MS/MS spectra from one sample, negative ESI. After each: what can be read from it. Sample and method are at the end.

{"Spectrum": "F1", "ParentMz": 333.2069, "ChargeState": "1-", "Energy": 27.5, "peakList": [[109.030,0.02,"C6H5O2-"],[110.037,0.05,"C6H6O2-•"],[137.024,0.02,"C7H5O3-"],[138.032,0.07,"C7H6O3-•"],[151.040,0.01,"C8H7O3-"],[166.027,0.06,"C8H6O4-•"],[179.035,0.09,"C9H7O4-"],[180.043,0.02,"C9H8O4-•"],[193.050,0.04,"C10H9O4-"],[198.017,0.01],[235.097,0.01,"C13H15O4- (loss of C7H14)"],[236.105,0.01,"C13H16O4-•"],[305.212,0.07,"C19H29O3- (loss of CO)"],[333.207,1.00,"C20H29O4- (precursor)"]]}
Composition C20H29O4-; not identified further. Likely class: Organooxygen compounds.

{"Spectrum": "F2", "ParentMz": 333.2069, "ChargeState": "1-", "Energy": 27.5, "peakList": [[79.957,0.01],[109.029,0.02,"C6H5O2-"],[110.037,0.05,"C6H6O2-•"],[125.024,0.01,"C6H5O3-"],[137.024,0.03,"C7H5O3-"],[138.032,0.07,"C7H6O3-•"],[151.040,0.01,"C8H7O3-"],[166.027,0.05,"C8H6O4-•"],[179.035,0.08,"C9H7O4-"],[180.043,0.02,"C9H8O4-•"],[193.050,0.04,"C10H9O4-"],[236.105,0.02,"C13H16O4-•"],[305.212,0.06,"C19H29O3- (loss of CO)"],[333.207,1.00,"C20H29O4- (precursor)"]]}
Composition C20H29O4-; not identified further. Likely class: Organooxygen compounds.

{"Spectrum": "F3", "ParentMz": 334.1507, "ChargeState": "1-", "Energy": 27.5, "peakList": [[59.014,1.00,"C2H3O2-"],[71.014,0.41,"C3H3O2-"],[73.030,0.09,"C3H5O2-"],[85.029,0.09,"C4H5O2-"],[89.024,0.20,"C3H5O3-"],[101.024,0.20,"C4H5O3-"],[110.879,0.07],[113.024,0.13,"C5H5O3-"],[155.108,0.13,"C9H15O2-"],[171.103,0.06,"C9H15O3-"],[172.107,0.07],[173.118,0.28,"C9H17O3-"],[249.135,0.08,"C11H21O6- (loss of C3H3NO2)"],[292.150,0.11]]}
Composition C14H24NO8-; not identified further.

{"Spectrum": "F4", "ParentMz": 334.1507, "ChargeState": "1-", "Energy": 27.5, "peakList": [[59.014,1.00,"C2H3O2-"],[69.092,0.50],[69.096,0.20],[71.014,0.15,"C3H3O2-"],[73.030,0.12,"C3H5O2-"],[91.038,0.10],[101.024,0.28,"C4H5O3-"],[111.045,0.15,"C6H7O2-"],[162.023,0.13],[202.878,0.13],[231.101,0.11],[318.893,0.10]]}
Composition C14H24NO8-; not identified further.
Possible structures for C14H25NO8 [M-H]- (probability): CC=CC(O)C(COC1OC(CO)C(O)C(O)C1O)NC(C)=O, p=0.14 | OCC1OC(OC2CCCN3CC(O)C(O)C23)C(O)C(O)C1O, p=0.10 | C=CC(O)C(COC1OC(CO)C(O)C(O)C1O)NC(=O)CC, p=0.03 | other, p=0.73

{"Spectrum": "F5", "ParentMz": 334.1661, "ChargeState": "1-", "Energy": 27.5, "peakList": [[61.988,0.03],[69.034,0.03,"C4H5O-"],[73.029,0.08,"C3H5O2-"],[83.050,0.05,"C5H7O-"],[161.024,0.07,"C9H5O3-"],[192.959,0.05],[202.123,0.03],[214.160,0.04,"C15H20N-"],[246.186,0.11,"C16H24NO- (loss of C2O4)"],[258.149,0.04,"C16H20NO2- (loss of C2H4O3)"],[272.166,0.03,"C17H22NO2- (loss of CH2O3)"],[290.177,0.23,"C17H24NO3- (loss of CO2)"],[302.140,0.08,"C17H20NO4- (loss of CH4O)"],[334.166,1.00,"C18H24NO5- (precursor)"]]}
Composition C18H24NO5-; not identified further.

{"Spectrum": "F6", "ParentMz": 335.0771, "ChargeState": "1-", "Energy": 27.5, "peakList": [[59.014,0.05,"C2H3O2-"],[71.014,0.06,"C3H3O2-"],[93.035,0.11,"C6H5O-"],[113.024,0.14,"C5H5O3-"],[121.029,0.10,"C7H5O2-"],[133.030,0.07,"C8H5O2-"],[134.037,0.04],[135.045,1.00,"C8H7O2-"],[137.024,0.05,"C7H5O3-"],[161.024,0.21,"C9H5O3-"],[179.035,0.84,"C9H7O4-"],[221.103,0.09],[291.019,0.05],[335.077,0.29,"C16H15O8- (precursor)"]]}
C16H15O8-; most likely C16H16O8 as [M-H]-. No structure assigned. Likely class: Cinnamic acids and derivatives.
Possible structures for C16H16O8 [M-H]- (probability): Dattelic acid, O=C(C=Cc1ccc(O)c(O)c1)OC1CC(C(=O)O)=CC(O)C1O, p=0.30 | O=C(C=Cc1ccc(O)c(O)c1)OC12CC(O)C(O)C(C1)OC2=O, p=0.10 | 3-Caffeoylquinic acid lactone, O=C(C=Cc1ccc(O)c(O)c1)OC1CC2(O)CC(OC2=O)C1O, p=0.05 | 4-o-caffeoylshikimic acid, O=C(C=Cc1ccc(O)c(O)c1)OC1C(O)C=C(C(=O)O)CC1O, p=0.05 | O=C(C=Cc1ccc(O)c(O)c1)OC1CC2(O)CC(O)C1OC2=O, p=0.04 | other, p=0.46

{"Spectrum": "F7", "ParentMz": 335.1137, "ChargeState": "1-", "Energy": 27.5, "peakList": [[73.029,0.05,"C3H5O2-"],[79.957,0.06],[85.066,0.05,"C5H9O-"],[93.035,0.10,"C6H5O-"],[106.042,0.37,"C7H6O-•"],[113.024,0.06,"C5H5O3-"],[113.061,0.18,"C6H9O2-"],[125.061,0.12,"C7H9O2-"],[173.097,0.13,"C12H13O-"],[197.097,0.08,"C14H13O-"],[215.108,0.28,"C14H15O2-"],[247.134,1.00,"C15H19O3- (loss of C2O4)"],[248.137,0.08],[291.122,0.04]]}
C17H19O7-; most likely C17H20O7 as [M-H]-. No structure assigned.

{"Spectrum": "F8", "ParentMz": 335.1138, "ChargeState": "1-", "Energy": 27.5, "peakList": [[59.014,0.06,"C2H3O2-"],[121.029,0.61,"C7H5O2-"],[122.038,0.39,"C7H6O2-•"],[135.045,0.13,"C8H7O2-"],[136.053,0.23,"C8H8O2-•"],[230.095,0.22,"C14H14O3-•"],[245.118,0.12,"C15H17O3- (loss of C2H2O4)"],[248.105,0.12,"C14H16O4-•"],[258.089,1.00,"C15H14O4-•"],[259.093,0.07],[273.113,0.99,"C16H17O4- (loss of CH2O3)"],[274.117,0.07],[276.100,0.07],[291.124,0.24,"C16H19O5- (loss of CO2)"]]}
C17H19O7-; most likely C17H20O7 as [M-H]-. No structure assigned.

{"Spectrum": "F9", "ParentMz": 335.1346, "ChargeState": "1-", "Energy": 27.5, "peakList": [[59.014,0.14,"C2H3O2-"],[69.035,0.14,"C4H5O-"],[71.014,0.13,"C3H3O2-"],[73.029,0.05,"C3H5O2-"],[83.014,0.04],[85.029,0.08,"C4H5O2-"],[101.024,0.17,"C4H5O3-"],[113.024,1.00,"C5H5O3-"],[161.045,0.08,"C6H9O5-"],[221.103,0.47,"C9H17O6-"]]}
Composition C14H23O9-; not identified further.

{"Spectrum": "F10", "ParentMz": 335.1347, "ChargeState": "1-", "Energy": 27.5, "peakList": [[55.019,0.09,"C3H3O-"],[59.014,0.77,"C2H3O2-"],[69.074,0.09],[71.014,0.50,"C3H3O2-"],[85.030,0.08,"C4H5O2-"],[89.024,0.54,"C3H5O3-"],[101.024,0.23,"C4H5O3-"],[111.082,1.00,"C7H11O-"],[113.024,0.15,"C5H5O3-"],[119.035,0.21,"C4H7O4-"],[136.986,0.05],[154.996,0.05],[155.071,0.86,"C8H11O3-"],[179.056,0.09,"C6H11O6-"]]}
Composition C14H23O9-; not identified further.

{"Spectrum": "F11", "ParentMz": 336.1815, "ChargeState": "1-", "Energy": 27.5, "peakList": [[59.014,0.39,"C2H3O2-"],[71.014,0.03,"C3H3O2-"],[73.029,0.08,"C3H5O2-"],[83.050,0.03,"C5H7O-"],[85.066,0.02,"C5H9O-"],[98.061,0.02,"C5H8NO-"],[100.077,0.02,"C5H10NO-"],[133.066,0.02,"C9H9O-"],[220.134,0.02,"C13H18NO2-"],[222.150,0.02,"C13H20NO2-"],[248.203,0.05,"C16H26NO- (loss of C2O4)"],[274.181,0.03,"C17H24NO2- (loss of CH2O3)"],[292.192,0.10,"C17H26NO3- (loss of CO2)"],[336.182,1.00,"C18H26NO5- (precursor)"]]}
Composition C18H26NO5-; not identified further.

{"Spectrum": "F12", "ParentMz": 337.0751, "ChargeState": "1-", "Energy": 27.5, "peakList": [[79.957,0.41],[80.965,0.06,"HO3S-"],[136.053,0.33,"C8H8O2-•"],[138.032,0.04],[257.118,0.99,"C16H17O3- (loss of SO3)"],[258.122,0.08],[273.113,0.03],[337.075,1.00,"C16H17O6S- (precursor)"]]}
C16H17O6S-; most likely C16H18O6S as [M-H]-. No structure assigned. Likely class: Stilbenes.

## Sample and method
Source given for the study: Stemona japonica
MS platform: Q Exactive
Study: Reference metabolome of Stemona japonica, several tissues, redundant spectra removed
